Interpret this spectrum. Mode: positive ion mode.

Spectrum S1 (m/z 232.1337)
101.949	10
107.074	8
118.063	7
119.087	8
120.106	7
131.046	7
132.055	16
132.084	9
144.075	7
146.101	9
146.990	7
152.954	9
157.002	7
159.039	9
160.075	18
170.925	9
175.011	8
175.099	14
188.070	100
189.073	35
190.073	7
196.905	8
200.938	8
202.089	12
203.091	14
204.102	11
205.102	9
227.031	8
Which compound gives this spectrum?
Composition C14H18NO2+; not identified further. Estimated probability 0.98. Retention 5.8 min.
Candidates for C14H17NO2 [M+H]+, with the chance of each: 7-Diethylamino-4-methylcoumarin, CCN(CC)c1ccc2c(C)cc(=O)oc2c1 0.34 | 7-(diethylamino)-3-methylchromen-2-one, CCN(CC)c1ccc2cc(C)c(=O)oc2c1 0.03 | not listed 0.63
Peaks: 204.102: C12H14NO2+ loss of C2H4 | 188.070: C11H10NO2+ loss of C3H8 | 160.075: C10H10NO+ loss of C4H8O | 118.063: C8H8N+

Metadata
Listed for the study as a whole: Acropora, Porites
Acquired on: maXis
Study design: Coral holobionts on remote reef islands were sampled along transects across the interface with competing algae or other corals. Samples A to E run from coral, through the interaction zone, into the competitor. The study tests how self versus non-self interactions change the coral metabolome.
Setting: Millennium island
Extract: 70% methanol
Method: maXis qTOF positive mode
Material: coral or algae tissue disc
Transect sample: E
Study: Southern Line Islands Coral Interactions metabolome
